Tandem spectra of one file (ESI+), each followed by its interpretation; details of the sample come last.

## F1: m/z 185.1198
mz 139.1124 intensity 100 [C9H15O+ (CH2O2 lost)]
mz 121.1029 intensity 84 [C9H13+ (CH2O2 + H2O lost)]
mz 185.1198 intensity 34 [precursor]
mz 111.1174 intensity 34 [C8H15+ (C2H2O3 lost)]
mz 101.0616 intensity 34 [C5H9O2+ (C5H8O lost)]
mz 81.0715 intensity 34 [C6H9+]
mz 140.1185 intensity 32
mz 167.1085 intensity 31 [C10H15O2+ (H2O lost)]
mz 95.0872 intensity 28 [C7H11+ (C3H6O3 lost)]
mz 97.0661 intensity 22 [C6H9O+ (C4H8O2 lost)]
mz 97.1029 intensity 22 [C7H13+ (C3H4O3 lost)]
mz 166.0947 intensity 22
mz 163.1183 intensity 20
mz 127.0462 intensity 16
mz 93.0730 intensity 15
mz 125.0647 intensity 15
mz 141.0954 intensity 15
mz 159.8196 intensity 13
mz 109.0677 intensity 13
mz 83.0521 intensity 13
mz 167.0773 intensity 13
mz 142.9589 intensity 12
mz 157.1295 intensity 12
mz 122.1121 intensity 12
mz 131.0890 intensity 12
mz 149.0967 intensity 12 [C10H13O+ (2 H2O lost)]
mz 150.1010 intensity 12
mz 81.0498 intensity 11
What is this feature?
Ion formula C10H17O3+; adduct and structure open. It comes off at 209 s.

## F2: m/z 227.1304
mz 227.1291 intensity 100 [precursor]
mz 209.1201 intensity 29 [C12H17O3+ (H2O lost)]
mz 149.0617 intensity 28 [C9H9O2+ (C3H10O2 lost)]
mz 211.0995 intensity 24 [C11H15O4+ (CH4 lost)]
mz 163.1149 intensity 22 [C11H15O+ (CH2O2 + H2O lost)]
mz 135.1192 intensity 18 [C10H15+ (C2H4O4 lost)]
mz 145.1037 intensity 9 [C11H13+ (CH6O4 lost)]
mz 107.0853 intensity 7 [C8H11+]
mz 181.1256 intensity 7 [C11H17O2+ (CH2O2 lost)]
mz 121.1011 intensity 7 [C9H13+]
mz 105.0364 intensity 6
mz 97.0329 intensity 5
mz 173.1349 intensity 5
mz 151.1143 intensity 5 [C10H15O+ (C2H4O3 lost)]
mz 93.0701 intensity 5 [C7H9+]
mz 182.1308 intensity 5
mz 109.1035 intensity 5 [C8H13+]
mz 173.0992 intensity 5 [C12H13O+ (3 H2O lost)]
mz 121.0707 intensity 4
mz 95.0901 intensity 4
mz 91.0168 intensity 4
mz 176.0672 intensity 4
mz 105.0740 intensity 4
mz 80.9567 intensity 4
mz 194.0732 intensity 4
mz 209.1533 intensity 4
mz 215.0906 intensity 4
mz 217.0981 intensity 4
What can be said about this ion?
C12H19O4+; most likely C12H18O4 as [M+H]+. No structure assigned. It comes off at 219 s.

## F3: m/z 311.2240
mz 211.1711 intensity 100 [C13H23O2+]
mz 293.2153 intensity 95 [C18H29O3+ (H2O lost)]
mz 311.2218 intensity 62 [precursor]
mz 107.0882 intensity 52 [C8H11+]
mz 151.0420 intensity 39 [C8H7O3+]
mz 275.2080 intensity 38
mz 175.1511 intensity 35 [C13H19+]
mz 141.0928 intensity 35 [C8H13O2+]
mz 165.1289 intensity 35 [C11H17O+]
mz 193.1607 intensity 34 [C13H21O+]
mz 123.0825 intensity 32 [C8H11O+]
mz 212.1748 intensity 32
mz 109.0690 intensity 31
mz 125.0996 intensity 31
mz 257.1940 intensity 29 [C18H25O+ (3 H2O lost)]
mz 99.0796 intensity 29 [C6H11O+]
mz 209.1171 intensity 28 [C12H17O3+]
mz 147.1207 intensity 25
mz 159.1190 intensity 24 [C12H15+]
mz 295.1557 intensity 24
mz 295.2284 intensity 24
mz 93.0707 intensity 23 [C7H9+]
mz 169.1239 intensity 21 [C10H17O2+]
mz 85.0639 intensity 19 [C5H9O+]
mz 292.2194 intensity 19
mz 127.1172 intensity 18
mz 294.2151 intensity 18
mz 277.1429 intensity 18
Which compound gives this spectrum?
Ion formula C18H31O4+; adduct and structure open. It comes off at 227 s.

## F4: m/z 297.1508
mz 297.1494 intensity 100 [precursor]
mz 279.1395 intensity 92 [C19H19O2+ (H2O lost)]
mz 237.0929 intensity 38 [C16H13O2+ (C3H8O lost)]
mz 211.0790 intensity 25 [C14H11O2+ (C5H10O lost)]
mz 223.0788 intensity 23 [C15H11O2+ (C4H10O lost)]
mz 237.1199 intensity 22
mz 280.1373 intensity 21
mz 219.0829 intensity 19 [C16H11O+ (C3H10O2 lost)]
mz 246.1127 intensity 18
mz 210.0709 intensity 17
mz 99.0825 intensity 15 [C6H11O+]
mz 225.0943 intensity 13 [C15H13O2+ (C4H8O lost)]
mz 125.0988 intensity 13 [C8H13O+]
mz 197.0652 intensity 13
mz 257.2463 intensity 13
mz 295.1878 intensity 13
mz 199.0802 intensity 12
mz 122.0635 intensity 12
mz 209.1063 intensity 11
mz 261.1541 intensity 11
mz 267.0705 intensity 11
mz 238.1062 intensity 11
mz 97.1003 intensity 11 [C7H13+]
mz 294.1443 intensity 11
mz 140.1147 intensity 10
mz 219.1384 intensity 10
mz 284.1228 intensity 10
mz 211.1122 intensity 9 [C15H15O+ (C4H6O2 lost)]
What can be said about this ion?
Ion formula C19H21O3+; adduct and structure open. It comes off at 230 s.

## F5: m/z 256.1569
mz 163.0782 intensity 100 [C10H11O2+ (C3H11NO2 lost)]
mz 239.1309 intensity 39 [C13H19O4+ (NH3 lost)]
mz 105.0353 intensity 27 [C7H5O+]
mz 240.1343 intensity 10
mz 117.0937 intensity 10 [C6H13O2+]
mz 164.0816 intensity 8
mz 123.0444 intensity 3
mz 163.1168 intensity 3
mz 236.1133 intensity 2
mz 197.1078 intensity 2
mz 101.0615 intensity 2
mz 97.9425 intensity 2
Identity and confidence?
Ion formula C13H22NO4+; adduct and structure open. Likely class: Benzene and substituted derivatives. It comes off at 244 s.

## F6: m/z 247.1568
mz 89.0255 intensity 100 [C3H5O3+]
mz 145.0887 intensity 96 [C7H13O3+]
mz 201.1496 intensity 38 [C11H21O3+ (CH2O2 lost)]
mz 191.0923 intensity 26 [C8H15O5+ (C4H8 lost)]
mz 247.1549 intensity 16 [precursor]
mz 135.0349 intensity 12
mz 90.0286 intensity 10
mz 146.0918 intensity 9
mz 219.1646 intensity 9
mz 202.1543 intensity 8
mz 99.0091 intensity 7 [C4H3O3+]
mz 231.1614 intensity 5
mz 89.0646 intensity 5
mz 107.0345 intensity 5 [C3H7O4+]
mz 214.1210 intensity 5
mz 228.1034 intensity 5
mz 77.0976 intensity 5
mz 163.0984 intensity 5 [C7H15O4+ (C5H8O lost)]
mz 119.9513 intensity 4
mz 235.1278 intensity 4
mz 95.0916 intensity 4
mz 117.0213 intensity 4
mz 236.0859 intensity 4
mz 127.0740 intensity 4
mz 109.0614 intensity 4
mz 170.0996 intensity 4
mz 175.1190 intensity 4
mz 175.1479 intensity 4
Best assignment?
C12H23O5+; most likely C12H22O5 as [M+H]+. No structure assigned. It comes off at 285 s.
Ranked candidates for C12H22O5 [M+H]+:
- 0.19 dibutyl (s)-malate, CCCCOC(=O)CC(O)C(=O)OCCCC
- 0.06 butyl 2-(2-butoxy-2-oxoethoxy)acetate, CCCCOC(=O)COCC(=O)OCCCC
- 0.75 none of these

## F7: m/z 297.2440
mz 279.2340 intensity 100 [C18H31O2+ (H2O lost)]
mz 280.2382 intensity 15
mz 109.1043 intensity 11
mz 149.1305 intensity 11
mz 107.0884 intensity 10
mz 195.1386 intensity 9 [C12H19O2+]
mz 99.0803 intensity 8 [C6H11O+]
mz 149.0608 intensity 8
mz 153.1303 intensity 7 [C10H17O+]
mz 123.1206 intensity 7
mz 122.1066 intensity 7
mz 121.1051 intensity 7
mz 261.2213 intensity 6 [C18H29O+ (2 H2O lost)]
mz 113.1016 intensity 6
mz 151.1140 intensity 6 [C10H15O+]
mz 135.1194 intensity 6 [C10H15+]
mz 163.0805 intensity 6
mz 297.2477 intensity 6 [precursor]
mz 161.1362 intensity 6
mz 262.2300 intensity 6
mz 123.0476 intensity 6
mz 137.1340 intensity 5 [C10H17+]
mz 95.0872 intensity 5 [C7H11+]
mz 82.0766 intensity 5
mz 165.0901 intensity 5
mz 133.1019 intensity 5 [C10H13+]
mz 163.1513 intensity 5 [C12H19+]
mz 177.1264 intensity 4
Which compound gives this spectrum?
Ion formula C18H33O3+; adduct and structure open. It comes off at 292 s.

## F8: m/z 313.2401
mz 149.0624 intensity 100 [C9H9O2+]
mz 295.2293 intensity 25 [C18H31O3+ (H2O lost)]
mz 105.0342 intensity 17 [C7H5O+]
mz 279.2336 intensity 15
mz 296.2336 intensity 11
mz 277.2150 intensity 11
mz 133.1035 intensity 11 [C10H13+]
mz 127.1156 intensity 7
mz 165.1284 intensity 7 [C11H17O+]
mz 189.1239 intensity 6
mz 161.1340 intensity 6 [C12H17+]
mz 153.0967 intensity 5
mz 169.1195 intensity 5
mz 121.1030 intensity 5 [C9H13+]
mz 151.1135 intensity 5 [C10H15O+]
mz 149.1319 intensity 5
mz 150.0673 intensity 5
mz 109.1016 intensity 5 [C8H13+]
mz 311.2221 intensity 5
mz 189.8146 intensity 4
mz 295.2761 intensity 4
mz 95.0887 intensity 4
mz 132.1019 intensity 4
mz 188.9911 intensity 4
mz 233.2312 intensity 4
mz 135.1177 intensity 4
mz 142.9716 intensity 4
mz 85.0989 intensity 4
Annotation?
Ion formula C18H33O4+; adduct and structure open. It comes off at 315 s.

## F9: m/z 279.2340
mz 279.2321 intensity 100 [precursor]
mz 95.0877 intensity 42 [C7H11+]
mz 109.1037 intensity 37 [C8H13+]
mz 123.1197 intensity 29
mz 263.2381 intensity 26
mz 137.1348 intensity 24 [C10H17+]
mz 97.1028 intensity 19 [C7H13+]
mz 147.1199 intensity 18
mz 135.1199 intensity 16
mz 167.1471 intensity 16
mz 111.1175 intensity 15 [C8H15+]
mz 209.1580 intensity 14
mz 245.2285 intensity 14
mz 195.1389 intensity 13 [C12H19O2+ (C6H12 lost)]
mz 107.0866 intensity 12 [C8H11+]
mz 233.1340 intensity 12
mz 123.0840 intensity 12
mz 121.1018 intensity 11 [C9H13+]
mz 81.0703 intensity 11 [C6H9+]
mz 165.1647 intensity 11 [C12H21+]
mz 137.0957 intensity 10 [C9H13O+]
mz 187.1503 intensity 10
mz 149.1342 intensity 10 [C11H17+]
mz 97.0676 intensity 10
mz 177.1647 intensity 10 [C13H21+]
mz 223.1723 intensity 9 [C14H23O2+ (C4H8 lost)]
mz 177.1303 intensity 9 [C12H17O+]
mz 151.1504 intensity 8 [C11H19+]
Annotation?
Ion formula C18H31O2+; adduct and structure open. It comes off at 362 s.

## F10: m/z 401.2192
mz 187.0270 intensity 100 [C7H7O6+]
mz 215.0218 intensity 99 [C8H7O7+]
mz 159.0302 intensity 68 [C6H7O5+]
mz 169.0159 intensity 61 [C7H5O5+]
mz 141.0212 intensity 50
mz 271.0847 intensity 50 [C12H15O7+]
mz 123.0088 intensity 22
mz 243.0920 intensity 18
mz 89.0634 intensity 17
mz 133.0890 intensity 16
mz 163.0797 intensity 16
mz 216.0282 intensity 16
mz 327.1415 intensity 15
mz 299.1536 intensity 14 [C15H23O6+]
mz 225.0794 intensity 11 [C11H13O5+]
mz 399.3073 intensity 11
mz 399.2572 intensity 11
mz 188.0308 intensity 10
mz 197.0104 intensity 9 [C8H5O6+]
mz 272.0869 intensity 9
mz 233.0366 intensity 9
mz 345.1564 intensity 8 [C16H25O8+ (C4H8 lost)]
mz 244.0959 intensity 8
mz 271.1612 intensity 8
mz 135.1183 intensity 8 [C10H15+]
mz 142.0234 intensity 8
mz 215.0502 intensity 7
mz 273.0919 intensity 7
Which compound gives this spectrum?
C20H33O8+; most likely C20H32O8 as [M+H]+. No structure assigned. Likely class: Carboxylic acids and derivatives. It comes off at 379 s.

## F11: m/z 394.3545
mz 377.3285 intensity 100 [C21H45O5+ (NH3 lost)]
mz 195.1271 intensity 41
mz 133.0883 intensity 21
mz 378.3323 intensity 14
mz 177.1118 intensity 9
mz 89.0624 intensity 9
mz 394.3575 intensity 7 [precursor]
mz 113.1342 intensity 5 [C8H17+]
mz 196.1279 intensity 5
mz 85.1034 intensity 5 [C6H13+]
mz 221.1408 intensity 5
mz 197.1337 intensity 4
mz 183.2123 intensity 4 [C13H27+]
mz 146.0949 intensity 4
mz 99.0472 intensity 4
mz 134.0923 intensity 4
mz 377.4063 intensity 4
mz 296.1865 intensity 3
mz 159.1155 intensity 3
mz 199.1306 intensity 3
mz 274.1748 intensity 3
mz 120.0906 intensity 3
mz 333.3077 intensity 3
mz 190.7933 intensity 3
mz 127.1508 intensity 3
mz 292.0853 intensity 3
mz 313.1622 intensity 3
mz 141.1692 intensity 3
Which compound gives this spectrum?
C21H48NO5+; most likely C21H44O5 as [M+NH4]+. No structure assigned. Likely class: Organooxygen compounds. It comes off at 406 s.
Ranked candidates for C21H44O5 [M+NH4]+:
- 0.24 2-[2-[2-(2-tridecoxyethoxy)ethoxy]ethoxy]ethanol, CCCCCCCCCCCCCOCCOCCOCCOCCO
- 0.10 2-[2-[2-[2-(11-methyldodecoxy)ethoxy]ethoxy]ethoxy]ethanol, CC(C)CCCCCCCCCCOCCOCCOCCOCCO
- 0.03 CCCCCCCCCC(C)CCOCCOCCOCCOCCO (in silico)
- 0.63 none of these

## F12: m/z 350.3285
mz 333.3018 intensity 100 [C19H41O4+ (NH3 lost)]
mz 151.0990 intensity 68 [C6H15O4+]
mz 133.0880 intensity 35
mz 334.3062 intensity 17
mz 89.0611 intensity 10
mz 85.1024 intensity 9 [C6H13+]
mz 95.0875 intensity 7 [C7H11+]
mz 97.1030 intensity 6 [C7H13+]
mz 233.1961 intensity 6
mz 191.1505 intensity 6
mz 335.3020 intensity 5
mz 90.0767 intensity 5
mz 127.1521 intensity 5
mz 90.0635 intensity 5
mz 199.1279 intensity 5
mz 117.0936 intensity 5 [C6H13O2+]
mz 152.1034 intensity 5
mz 93.1014 intensity 4
mz 153.1035 intensity 4
mz 265.0117 intensity 4
mz 134.0936 intensity 4
mz 91.9332 intensity 4
mz 272.2626 intensity 4
mz 101.0643 intensity 4
mz 107.0725 intensity 4
mz 228.8755 intensity 4
mz 217.1948 intensity 4
mz 145.1091 intensity 4
Which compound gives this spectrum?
C19H44NO4+; most likely C19H40O4 as [M+NH4]+. No structure assigned. Likely class: Organooxygen compounds. It comes off at 417 s.
Ranked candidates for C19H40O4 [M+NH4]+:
- 0.50 2-[2-(2-tridecoxyethoxy)ethoxy]ethanol, CCCCCCCCCCCCCOCCOCCOCCO
- 0.08 2-[2-[2-(11-methyldodecoxy)ethoxy]ethoxy]ethanol, CC(C)CCCCCCCCCCOCCOCCOCCO
- 0.42 none of these

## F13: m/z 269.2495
mz 233.2270 intensity 100 [C17H29+ (2 H2O lost)]
mz 251.2381 intensity 78 [C17H31O+ (H2O lost)]
mz 269.2507 intensity 41 [precursor]
mz 97.0663 intensity 30 [C6H9O+]
mz 157.1215 intensity 27
mz 111.0810 intensity 26 [C7H11O+]
mz 234.2348 intensity 25
mz 125.0969 intensity 24 [C8H13O+]
mz 177.1727 intensity 23
mz 209.1966 intensity 23
mz 185.1560 intensity 23 [C11H21O2+ (C6H12 lost)]
mz 97.1039 intensity 23
mz 123.1210 intensity 23
mz 167.1455 intensity 22 [C11H19O+]
mz 213.1877 intensity 22 [C13H25O2+ (C4H8 lost)]
mz 121.1062 intensity 21
mz 99.1191 intensity 21 [C7H15+]
mz 93.0718 intensity 20 [C7H9+]
mz 155.1793 intensity 19 [C11H23+]
mz 171.1398 intensity 19 [C10H19O2+ (C7H14 lost)]
mz 109.1048 intensity 18
mz 199.1713 intensity 18 [C12H23O2+ (C5H10 lost)]
mz 151.1522 intensity 17
mz 163.1521 intensity 17
mz 95.0880 intensity 16 [C7H11+]
mz 136.1129 intensity 16
mz 81.0733 intensity 15
mz 85.1073 intensity 15
Annotation?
Ion formula probably C17H33O2+. It comes off at 451 s.

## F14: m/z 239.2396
mz 95.0873 intensity 100 [C7H11+]
mz 109.1030 intensity 82 [C8H13+]
mz 83.0870 intensity 68 [C6H11+]
mz 85.1036 intensity 56 [C6H13+]
mz 81.0716 intensity 50 [C6H9+]
mz 123.1198 intensity 37
mz 97.1029 intensity 33 [C7H13+]
mz 239.2390 intensity 28 [precursor]
mz 99.1195 intensity 26
mz 163.0767 intensity 21
mz 105.0372 intensity 18
mz 111.1188 intensity 17 [C8H15+]
mz 221.2293 intensity 13 [C16H29+ (H2O lost)]
mz 96.0918 intensity 12
mz 137.1361 intensity 11
mz 123.0505 intensity 11
mz 127.1514 intensity 10
mz 110.1067 intensity 10
mz 139.1529 intensity 9
mz 113.1360 intensity 9
mz 117.0918 intensity 8
mz 222.2310 intensity 7
mz 98.1077 intensity 7
mz 165.1669 intensity 7 [C12H21+ (C4H10O lost)]
mz 124.1231 intensity 6
mz 208.0557 intensity 6
mz 99.0834 intensity 6
mz 93.0706 intensity 6 [C7H9+]
Best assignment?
Ion formula C16H31O+; adduct and structure open. Likely class: Fatty Acyls. It comes off at 460 s.

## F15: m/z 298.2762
mz 257.2513 intensity 100 [C16H33O2+ (C2H3N lost)]
mz 239.2396 intensity 30 [C16H31O+ (C2H5NO lost)]
mz 275.2600 intensity 13
mz 258.2523 intensity 13
mz 240.2425 intensity 8
mz 95.0888 intensity 5
mz 97.1030 intensity 5 [C7H13+]
mz 103.0789 intensity 5
mz 137.1339 intensity 4 [C10H17+]
mz 85.1038 intensity 4
mz 83.0884 intensity 3
mz 123.1190 intensity 3
mz 276.2661 intensity 2
mz 117.0923 intensity 2
mz 125.1321 intensity 2
mz 279.2369 intensity 2
mz 113.1358 intensity 2
What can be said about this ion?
Ion formula C18H36NO2+; adduct and structure open. It comes off at 460 s.

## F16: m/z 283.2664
mz 265.2555 intensity 100 [C18H33O+ (H2O lost)]
mz 247.2444 intensity 96 [C18H31+ (2 H2O lost)]
mz 283.2656 intensity 43 [precursor]
mz 97.1044 intensity 30
mz 266.2575 intensity 29
mz 181.1619 intensity 28 [C12H21O+]
mz 157.1245 intensity 25 [C9H17O2+]
mz 125.0991 intensity 24
mz 153.1307 intensity 23
mz 107.0855 intensity 21 [C8H11+]
mz 248.2476 intensity 20
mz 213.1881 intensity 20 [C13H25O2+ (C5H10 lost)]
mz 149.1360 intensity 19
mz 167.1471 intensity 19
mz 139.1146 intensity 18 [C9H15O+]
mz 115.0785 intensity 17
mz 129.0936 intensity 17 [C7H13O2+]
mz 95.0872 intensity 16 [C7H11+]
mz 143.1081 intensity 15 [C8H15O2+]
mz 121.1046 intensity 14
mz 191.1826 intensity 14
mz 111.0810 intensity 13 [C7H11O+]
mz 109.1044 intensity 13
mz 163.1503 intensity 13
mz 83.0879 intensity 12 [C6H11+]
mz 171.1396 intensity 12 [C10H19O2+]
mz 111.1199 intensity 12
mz 135.1213 intensity 12
Which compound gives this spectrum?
Ion formula C18H35O2+; adduct and structure open. It comes off at 468 s.

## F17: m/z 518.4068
mz 227.1311 intensity 100 [C12H19O4+]
mz 483.3685 intensity 95 [C28H51O6+ (H2O + NH3 lost)]
mz 313.2762 intensity 64 [C19H37O3+]
mz 245.1402 intensity 63 [C12H21O5+]
mz 484.3711 intensity 36
mz 481.3533 intensity 28
mz 171.1041 intensity 17 [C9H15O3+]
mz 125.0979 intensity 14 [C8H13O+]
mz 482.3532 intensity 12
mz 485.3698 intensity 11
mz 228.1331 intensity 10
mz 309.2837 intensity 10 [C20H37O2+]
mz 243.1204 intensity 8
mz 515.3664 intensity 8
mz 109.1018 intensity 7 [C8H13+]
mz 187.0976 intensity 7 [C9H15O4+]
mz 314.2800 intensity 7
mz 189.1122 intensity 6 [C9H17O4+]
mz 317.1717 intensity 6
mz 209.0768 intensity 6
mz 153.0939 intensity 6 [C9H13O2+]
mz 330.9288 intensity 6
mz 515.4019 intensity 5
mz 134.8334 intensity 5
mz 170.1304 intensity 5
mz 327.3189 intensity 5
mz 124.9863 intensity 5
mz 442.3757 intensity 5
Which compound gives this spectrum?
Ion formula C28H56NO7+; adduct and structure open. Likely class: Glycerolipids. It comes off at 471 s.

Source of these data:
Source: Homo sapiens
Instrument: maXis
Study design: Skin and body-site metabolomes of human volunteers (surfers) sampled at several body sites. Each volunteer was swabbed at up to nine body sites, allowing comparison of metabolite profiles between body sites.
Preparation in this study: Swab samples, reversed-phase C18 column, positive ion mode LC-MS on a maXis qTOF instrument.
Run details: method: C18 column, positive mode, maXis; material: skin swab, chest
Data set: Surferbiome Morocco
